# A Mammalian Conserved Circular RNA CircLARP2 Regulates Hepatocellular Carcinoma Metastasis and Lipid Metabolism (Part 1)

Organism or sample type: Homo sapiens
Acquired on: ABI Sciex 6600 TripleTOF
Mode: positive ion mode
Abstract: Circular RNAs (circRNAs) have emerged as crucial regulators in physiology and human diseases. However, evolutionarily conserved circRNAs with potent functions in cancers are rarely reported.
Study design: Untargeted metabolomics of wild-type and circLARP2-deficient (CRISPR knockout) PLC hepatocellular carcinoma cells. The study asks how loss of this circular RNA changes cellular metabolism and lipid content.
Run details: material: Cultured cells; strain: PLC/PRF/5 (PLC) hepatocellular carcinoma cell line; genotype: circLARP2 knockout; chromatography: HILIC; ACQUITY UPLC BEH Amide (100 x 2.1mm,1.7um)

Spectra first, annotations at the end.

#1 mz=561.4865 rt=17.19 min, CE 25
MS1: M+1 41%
79.0546,2 C6H7+ / 81.0702,18 C6H9+ / 83.0859,17 C6H11+ / 85.1015,5 C6H13+ / 93.0701,4 C7H9+ / 95.0858,22 C7H11+ / 97.1014,14 C7H13+ / 107.0857,4 C8H11+ / 109.1012,13 C8H13+ / 111.0805,3 C7H11O+ / 111.1170,7 C8H15+ / 121.1011,15 C9H13+ / 123.1168,8 C9H15+ / 135.1166,13 C10H15+ / 137.1321,6 C10H17+ / 149.1320,6 C11H17+ / 237.2210,4 C16H29O+ / 251.2360,4 / 285.2421,2 C17H33O3+ / 311.2583,3 C19H35O3+ / 325.2720,3 / 561.4859,100 C36H65O4+ (precursor)
#2 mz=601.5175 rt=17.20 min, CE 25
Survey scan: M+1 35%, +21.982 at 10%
79.0547,4 C6H7+ / 81.0702,21 C6H9+ / 83.0859,11 C6H11+ / 93.0701,6 C7H9+ / 95.0858,23 C7H11+ / 97.1014,9 C7H13+ / 107.0856,6 C8H11+ / 109.1012,15 C8H13+ / 111.1167,4 C8H15+ / 121.1011,10 C9H13+ / 123.1167,8 C9H15+ / 133.1010,3 C10H13+ / 135.1166,8 C10H15+ / 137.1321,4 C10H17+ / 149.1323,5 C11H17+ / 161.1319,3 C12H17+ / 163.1478,4 C12H19+ / 263.2361,6 C18H31O+ / 265.2522,7 C18H33O+ / 313.2725,4 / 339.2887,5 C21H39O3+ / 601.5173,100 C39H69O4+ (precursor)
#3 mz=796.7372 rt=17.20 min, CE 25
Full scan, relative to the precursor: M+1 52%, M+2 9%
81.0702,7 C6H9+ / 83.0859,7 C6H11+ / 85.1016,5 C6H13+ / 95.0858,12 C7H11+ / 97.1014,6 C7H13+ / 109.1013,9 C8H13+ / 111.1168,4 C8H15+ / 123.1168,6 C9H15+ / 125.1322,2 / 137.1321,3 / 151.1476,1 / 184.0730,11 / 211.2050,4 / 239.2369,5 C16H31O+ / 495.4402,6 C31H59O4+ / 509.4556,11 C32H61O4+ / 523.4709,100 C33H63O4+ / 537.4861,34 C34H65O4+ / 551.5019,52 C35H67O4+ / 565.5161,3 / 579.5352,3 / 737.5256,2
#4 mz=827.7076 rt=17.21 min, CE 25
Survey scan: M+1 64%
81.0703,1 C6H9+ / 83.0860,1 C6H11+ / 85.1014,1 C6H13+ / 95.0858,1 C7H11+ / 97.1012,1 C7H13+ / 109.1012,1 C8H13+ / 123.1168,1 C9H15+ / 184.0727,1 C9H12O4+• / 211.2050,1 C14H27O+ / 523.4709,4 / 545.4528,5 C33H62NaO4+ / 549.4865,4 / 551.5004,1 C33H68NaO4+ / 563.5037,1 C36H67O4+ / 571.4681,5 C35H64NaO4+ / 573.4843,1 C35H66NaO4+ / 577.5174,4 / 585.4803,1 / 599.4991,4 / 827.7067,100 C51H96NaO6+ (precursor)
#5 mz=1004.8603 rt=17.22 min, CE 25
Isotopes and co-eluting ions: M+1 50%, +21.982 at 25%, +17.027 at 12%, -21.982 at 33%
81.0702,94 C6H9+ / 83.0861,67 C6H11+ / 93.0700,46 C7H9+ / 95.0860,100 C7H11+ / 97.1013,68 C7H13+ / 107.0851,38 C8H11+ / 109.1010,85 C8H13+ / 121.1008,72 C9H13+ / 135.1167,45 C10H15+ / 137.1323,41 C10H17+ / 146.9817,39 / 199.1478,51 C15H19+ / 201.9641,39 / 213.9411,95 / 215.1806,35 / 216.9113,35 / 249.0452,36 / 264.2704,38 / 301.8483,39 / 603.5298,78 / 877.6359,40 / 880.8110,39 C58H106NO4+
#6 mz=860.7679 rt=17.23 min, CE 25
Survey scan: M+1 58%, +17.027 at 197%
81.0701,31 C6H9+ / 83.0859,22 C6H11+ / 95.0857,40 C7H11+ / 97.1014,19 C7H13+ / 109.1013,27 C8H13+ / 121.1012,19 C9H13+ / 123.1169,21 C9H15+ / 135.1169,21 C10H15+ / 311.2552,13 / 313.2729,20 C19H37O3+ / 339.2888,18 C21H39O3+ / 549.4868,94 C35H65O4+ / 561.4860,100 / 563.5022,91 C36H67O4+ / 573.4866,11 C37H65O4+ / 575.5024,68 C37H67O4+ / 577.5177,17 C37H69O4+ / 587.5025,60 C38H67O4+ / 589.5175,67 C38H69O4+ / 601.5175,28 C39H69O4+ / 603.5325,21 / 615.5317,22
#7 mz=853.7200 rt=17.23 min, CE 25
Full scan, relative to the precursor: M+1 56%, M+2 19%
81.0702,1 C6H9+ / 83.0860,1 C6H11+ / 95.0858,1 C7H11+ / 97.1013,1 C7H13+ / 109.1012,1 C8H13+ / 265.2526,1 C18H33O+ / 549.4866,6 / 571.4681,9 C35H64NaO4+ / 575.5023,2 / 577.5177,2 / 597.4846,3 C37H66NaO4+ / 599.4991,2 / 603.5323,2 C37H72NaO4+ / 625.5149,3 C39H70NaO4+ / 853.7225,100 C53H98NaO6+ (precursor)
#8 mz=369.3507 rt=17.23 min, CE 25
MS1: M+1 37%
81.0703,5 C6H9+ / 83.0860,3 C6H11+ / 95.0858,7 C7H11+ / 109.1013,8 C8H13+ / 121.1011,4 C9H13+ / 123.1168,4 C9H15+ / 133.1011,4 C10H13+ / 135.1166,11 C10H15+ / 147.1165,17 C11H15+ / 149.1323,6 C11H17+ / 161.1321,14 C12H17+ / 163.1476,3 C12H19+ / 175.1477,6 C13H19+ / 189.1638,4 C14H21+ / 203.1792,4 C15H23+ / 215.1787,4 C16H23+ / 229.1945,3 C17H25+ / 243.2101,7 C18H27+ / 257.2262,3 C19H29+ / 259.2416,5 C19H31+ / 287.2730,4 C21H35+ / 369.3507,100 C27H45+ (precursor)
#9 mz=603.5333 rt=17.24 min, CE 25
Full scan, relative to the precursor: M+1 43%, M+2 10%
79.0546,2 C6H7+ / 81.0702,16 C6H9+ / 83.0859,15 C6H11+ / 85.1015,2 C6H13+ / 93.0701,4 C7H9+ / 95.0858,22 C7H11+ / 97.1014,13 C7H13+ / 107.0856,4 C8H11+ / 109.1012,13 C8H13+ / 111.1169,6 C8H15+ / 113.0962,2 C7H13O+ / 121.1011,12 C9H13+ / 123.1167,5 C9H15+ / 135.1166,12 C10H15+ / 137.1323,3 C10H17+ / 149.1322,6 C11H17+ / 151.1477,3 C11H19+ / 163.1478,3 C12H19+ / 165.1635,2 C12H21+ / 247.2414,6 C18H31+ / 265.2519,16 C18H33O+ / 603.5331,100 C39H71O4+ (precursor)
#10 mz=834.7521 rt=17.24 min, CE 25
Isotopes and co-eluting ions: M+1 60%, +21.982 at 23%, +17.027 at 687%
81.0703,27 C6H9+ / 83.0858,19 C6H11+ / 85.1015,13 C6H13+ / 95.0857,34 C7H11+ / 97.1014,19 C7H13+ / 109.1012,24 C8H13+ / 121.1010,18 C9H13+ / 123.1167,17 C9H15+ / 135.1163,17 C10H15+ / 137.1322,12 C10H17+ / 239.2365,13 C16H31O+ / 313.2731,28 C19H37O3+ / 523.4702,46 / 535.4705,74 C34H63O4+ / 537.4861,40 C34H65O4+ / 549.4858,60 / 551.4971,13 / 561.4863,100 C36H65O4+ / 563.5018,82 C36H67O4+ / 575.5017,38 C37H67O4+ / 577.5175,58 C37H69O4+ / 589.5185,29 C38H69O4+
#11 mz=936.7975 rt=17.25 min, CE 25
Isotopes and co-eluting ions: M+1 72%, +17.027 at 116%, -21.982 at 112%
81.0702,16 C6H9+ / 83.0858,10 C6H11+ / 85.1015,7 C6H13+ / 91.0543,5 C7H7+ / 93.0701,6 C7H9+ / 95.0858,19 C7H11+ / 97.1014,11 C7H13+ / 107.0857,5 C8H11+ / 109.1012,14 C8H13+ / 111.1169,5 C8H15+ / 119.0854,6 C9H11+ / 121.1013,9 C9H13+ / 123.1166,5 C9H15+ / 131.0855,5 C10H11+ / 135.1165,8 C10H15+ / 293.2260,8 C22H29+ / 311.2358,8 / 591.5332,100 C38H71O4+ / 623.5014,7 / 637.5157,11 / 649.5171,13 / 663.5330,7 C44H71O4+
#12 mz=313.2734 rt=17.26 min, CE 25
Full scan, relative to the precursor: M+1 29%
81.0704,5 C6H9+ / 83.0859,5 C6H11+ / 85.1015,8 C6H13+ / 89.0597,1 / 95.0857,9 C7H11+ / 97.1014,4 C7H13+ / 99.1171,1 C7H15+ / 103.0755,1 C5H11O2+ / 109.1012,6 C8H13+ / 111.1169,2 C8H15+ / 123.1167,3 C9H15+ / 125.1323,1 C9H17+ / 135.1164,1 C10H15+ / 137.1320,2 C10H17+ / 217.1946,1 C16H25+ / 225.2213,1 C15H29O+ / 235.2060,1 C16H27O+ / 239.2361,2 C16H31O+ / 253.2146,1 / 257.2469,6 C16H33O2+ / 271.2264,4 C16H31O3+ / 313.2728,100 C19H37O3+ (precursor)
#13 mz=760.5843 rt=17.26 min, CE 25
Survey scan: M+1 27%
86.0967,3 / 124.9997,1 / 184.0728,100 C5H15NO4P+ / 760.5825,5 C42H83NO8P+ (precursor)
#14 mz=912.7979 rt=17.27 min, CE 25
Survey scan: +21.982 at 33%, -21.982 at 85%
81.0703,43 C6H9+ / 83.0859,22 C6H11+ / 93.0702,20 C7H9+ / 95.0858,52 C7H11+ / 97.1014,24 C7H13+ / 109.1012,32 C8H13+ / 121.1012,30 C9H13+ / 123.1167,18 C9H15+ / 135.1165,27 C10H15+ / 265.2519,18 C18H33O+ / 339.2886,34 C21H39O3+ / 563.5013,25 / 575.5022,49 C37H67O4+ / 589.5180,50 C38H69O4+ / 601.5181,53 C39H69O4+ / 603.5338,28 C39H71O4+ / 613.5178,100 C40H69O4+ / 615.5333,37 C40H71O4+ / 627.5331,36 C41H71O4+ / 639.5331,26 C42H71O4+ / 641.5487,34 C42H73O4+ / 854.7303,21
#15 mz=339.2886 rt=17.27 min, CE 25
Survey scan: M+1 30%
81.0703,8 C6H9+ / 83.0859,10 C6H11+ / 85.1016,2 C6H13+ / 93.0702,2 C7H9+ / 95.0858,11 C7H11+ / 97.0650,2 C6H9O+ / 97.1014,9 C7H13+ / 107.0857,2 C8H11+ / 109.1013,6 C8H13+ / 111.0806,2 C7H11O+ / 111.1169,4 C8H15+ / 121.1012,7 C9H13+ / 123.1167,3 C9H15+ / 125.0959,1 C8H13O+ / 135.1167,6 C10H15+ / 137.1323,1 C10H17+ / 139.1115,1 C9H15O+ / 149.1322,4 C11H17+ / 163.1479,2 C12H19+ / 247.2413,3 C18H31+ / 265.2520,4 C18H33O+ / 339.2888,100 C21H39O3+ (precursor)
#16 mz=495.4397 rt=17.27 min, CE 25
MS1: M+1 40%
81.0703,11 C6H9+ / 83.0859,8 C6H11+ / 85.1015,15 C6H13+ / 95.0858,25 C7H11+ / 97.1014,8 C7H13+ / 99.1170,1 C7H15+ / 109.1013,18 C8H13+ / 111.1168,4 C8H15+ / 123.1167,8 C9H15+ / 125.1321,1 / 137.1322,4 C10H17+ / 151.1481,1 C11H19+ / 165.1632,1 C12H21+ / 183.1741,9 C12H23O+ / 193.1950,1 / 211.2052,13 C14H27O+ / 229.2152,1 / 239.2365,4 C16H31O+ / 327.0773,1 / 383.1392,3 / 439.2025,6 / 495.4394,100 C31H59O4+ (precursor)
#17 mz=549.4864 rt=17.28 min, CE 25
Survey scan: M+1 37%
81.0703,16 C6H9+ / 83.0859,12 C6H11+ / 85.1015,9 C6H13+ / 93.0701,2 C7H9+ / 95.0858,23 C7H11+ / 97.1014,11 C7H13+ / 107.0857,2 C8H11+ / 109.1013,14 C8H13+ / 111.1169,6 C8H15+ / 121.1011,8 C9H13+ / 123.1168,8 C9H15+ / 135.1166,7 C10H15+ / 137.1322,4 C10H17+ / 149.1322,3 C11H17+ / 151.1479,2 C11H19+ / 211.2051,7 C14H27O+ / 219.2105,2 C16H27+ / 237.2207,4 C16H29O+ / 239.2366,3 C16H31O+ / 247.2415,2 C18H31+ / 265.2519,5 C18H33O+ / 549.4865,100 C35H65O4+ (precursor)
#18 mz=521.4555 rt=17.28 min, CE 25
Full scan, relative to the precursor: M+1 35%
79.0548,1 C6H7+ / 81.0703,14 C6H9+ / 83.0859,11 C6H11+ / 85.1015,9 C6H13+ / 93.0701,2 C7H9+ / 95.0858,21 C7H11+ / 97.1014,10 C7H13+ / 107.0857,2 C8H11+ / 109.1013,15 C8H13+ / 111.1169,6 C8H15+ / 121.1011,8 C9H13+ / 123.1168,9 C9H15+ / 135.1166,8 C10H15+ / 137.1324,4 C10H17+ / 149.1321,3 C11H17+ / 183.1739,6 C12H23O+ / 211.2052,7 C14H27O+ / 219.2103,2 C16H27+ / 237.2207,6 C16H29O+ / 265.2499,3 / 503.4988,2 / 521.4548,100 C33H61O4+ (precursor)
#19 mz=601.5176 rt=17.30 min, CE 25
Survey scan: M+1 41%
79.0546,3 C6H7+ / 81.0703,20 C6H9+ / 83.0859,10 C6H11+ / 93.0701,5 C7H9+ / 95.0858,23 C7H11+ / 97.1014,9 C7H13+ / 107.0857,4 C8H11+ / 109.1013,14 C8H13+ / 111.1169,4 C8H15+ / 121.1011,10 C9H13+ / 123.1167,8 C9H15+ / 133.1010,3 C10H13+ / 135.1166,9 C10H15+ / 137.1322,4 C10H17+ / 149.1322,5 C11H17+ / 151.1479,3 C11H19+ / 161.1323,3 C12H17+ / 163.1477,4 C12H19+ / 247.2417,3 C18H31+ / 263.2364,7 C18H31O+ / 265.2522,7 C18H33O+ / 601.5176,100 C39H69O4+ (precursor)
#20 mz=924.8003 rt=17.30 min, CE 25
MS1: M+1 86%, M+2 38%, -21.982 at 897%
81.0703,32 C6H9+ / 83.0859,24 C6H11+ / 85.1016,15 C6H13+ / 93.0701,15 C7H9+ / 95.0858,49 C7H11+ / 97.1014,19 C7H13+ / 109.1013,30 C8H13+ / 119.0856,15 C9H11+ / 121.1012,23 C9H13+ / 123.1168,15 C9H15+ / 133.1009,15 C10H13+ / 135.1165,18 C10H15+ / 239.2367,15 C16H31O+ / 265.2520,17 C18H33O+ / 313.2773,29 C22H35N+• / 339.2920,19 C24H37N+• / 551.5022,69 C35H67O4+ / 577.5178,100 C37H69O4+ / 603.5331,45 C39H71O4+ / 605.5480,23 / 625.5175,48 C41H69O4+ / 651.5338,65 C43H71O4+
#21 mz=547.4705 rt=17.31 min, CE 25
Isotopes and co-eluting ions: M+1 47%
79.0546,2 C6H7+ / 81.0703,18 C6H9+ / 83.0859,15 C6H11+ / 85.1015,2 C6H13+ / 93.0701,5 C7H9+ / 95.0858,19 C7H11+ / 97.1014,12 C7H13+ / 107.0857,5 C8H11+ / 109.1012,12 C8H13+ / 111.0806,2 C7H11O+ / 111.1169,6 C8H15+ / 121.1011,16 C9H13+ / 123.1168,8 C9H15+ / 135.1166,14 C10H15+ / 137.1323,5 C10H17+ / 149.1322,6 C11H17+ / 163.1476,2 C12H19+ / 209.1890,2 / 219.2102,5 C16H27+ / 237.2209,10 C16H29O+ / 265.2526,2 C18H33O+ / 547.4708,100 C35H63O4+ (precursor)
#22 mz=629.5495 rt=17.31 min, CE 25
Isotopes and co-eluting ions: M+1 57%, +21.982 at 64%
79.0547,3 C6H7+ / 81.0703,18 C6H9+ / 83.0859,10 C6H11+ / 93.0702,5 C7H9+ / 95.0858,22 C7H11+ / 97.1014,9 C7H13+ / 107.0857,4 C8H11+ / 109.1013,14 C8H13+ / 111.1169,4 C8H15+ / 121.1011,10 C9H13+ / 123.1168,7 C9H15+ / 135.1166,9 C10H15+ / 137.1322,3 C10H17+ / 149.1322,4 C11H17+ / 151.1479,2 C11H19+ / 163.1479,2 C12H19+ / 247.2416,2 C18H31+ / 265.2520,5 C18H33O+ / 273.2569,2 C20H33+ / 291.2676,4 C20H35O+ / 339.2885,3 C21H39O3+ / 629.5482,100 C41H73O4+ (precursor)
#23 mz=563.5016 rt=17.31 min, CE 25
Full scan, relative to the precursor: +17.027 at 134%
81.0703,16 C6H9+ / 83.0859,14 C6H11+ / 85.1015,9 C6H13+ / 93.0701,2 C7H9+ / 95.0858,21 C7H11+ / 97.1014,11 C7H13+ / 107.0858,2 C8H11+ / 109.1012,13 C8H13+ / 111.1169,6 C8H15+ / 121.1011,6 C9H13+ / 123.1168,8 C9H15+ / 125.1324,2 C9H17+ / 135.1166,6 C10H15+ / 137.1322,4 C10H17+ / 149.1323,4 C11H17+ / 151.1479,3 C11H19+ / 163.1477,1 C12H19+ / 225.2209,3 C15H29O+ / 239.2363,2 C16H31O+ / 251.2363,3 C17H31O+ / 265.2521,4 C18H33O+ / 563.5013,100 C36H67O4+ (precursor)
#24 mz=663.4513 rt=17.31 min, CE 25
83.0863,1 / 95.0857,1 / 383.1384,2 / 439.2024,19 C26H32O4P+ / 495.2646,100 C30H40O4P+ / 551.3271,75 C34H48O4P+ / 607.3896,46 C38H56O4P+ / 611.3859,1 / 663.4492,12 C42H64O4P+ (precursor)
#25 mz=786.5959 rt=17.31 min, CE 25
86.0967,3 / 124.9997,1 / 184.0728,100 C5H15NO4P+ / 786.5884,5

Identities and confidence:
1 (561.4865): Composition C36H65O4+; not identified further.
2 (601.5175): Composition C39H69O4+; not identified further.
3 (796.7372): Level 3: TG 46:0 | C49H94O6 | [M+NH4]+. Only the total of carbons and double bonds is known.
4 (827.7076): C51H96NaO6+; most likely C51H96O6 as [M+Na]+. No structure assigned. Likely class: Glycerolipids.
5 (1004.8603): Composition C65H114NO6+; not identified further.
6 (860.7679): Lipid: TG 51:3 (C54H98O6, [M+NH4]+).
7 (853.7200): C53H98NaO6+; most likely C53H98O6 as [M+Na]+. No structure assigned.
8 (369.3507): Composition C27H45+; not identified further.
9 (603.5333): Composition C39H71O4+; not identified further. Likely class: Glycerolipids. Estimated probability 1.00.
10 (834.7521): Lipid: TG 49:2 (C52H96O6, [M+NH4]+). Only the total of carbons and double bonds is known.
11 (936.7975): C60H106NO6+; most likely C60H102O6 as [M+NH4]+. No structure assigned.
12 (313.2734): Composition C19H37O3+; not identified further. Possibly formed in the source.
13 (760.5843): C42H83NO8P+; most likely C42H82NO8P as [M+H]+. No structure assigned. Likely class: Glycerophospholipids.
14 (912.7979): [M+NH4]+ of TG 55:5, C58H102O6 (rule-based lipid annotation).
15 (339.2886): Composition C21H39O3+; not identified further. Estimated probability 1.00.
16 (495.4397): Ion formula probably C31H59O4+. Estimated probability 0.80.
17 (549.4864): Composition C35H65O4+; not identified further. Estimated probability 1.00.
18 (521.4555): Composition C33H61O4+; not identified further. Estimated probability 1.00.
19 (601.5176): Composition C39H69O4+; not identified further. Estimated probability 1.00.
20 (924.8003): Composition C59H106NO6+; not identified further. Likely class: Glycerolipids. Estimated probability 1.00.
21 (547.4705): Composition C35H63O4+; not identified further.
22 (629.5495): Composition C41H73O4+; not identified further. Estimated probability 0.99.
23 (563.5016): Composition C36H67O4+; not identified further. Estimated probability 0.99.
24 (663.4513): Tris(2,4-di-tert-butylphenyl)phosphate, C42H63O4P, [M+H]+, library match (level 2). SMILES CC(C)(C)c1ccc(OP(=O)(Oc2ccc(C(C)(C)C)cc2C(C)(C)C)Oc2ccc(C(C)(C)C)cc2C(C)(C)C)c(C(C)(C)C)c1
25 (786.5959): Composition C44H85NO8P+; not identified further.
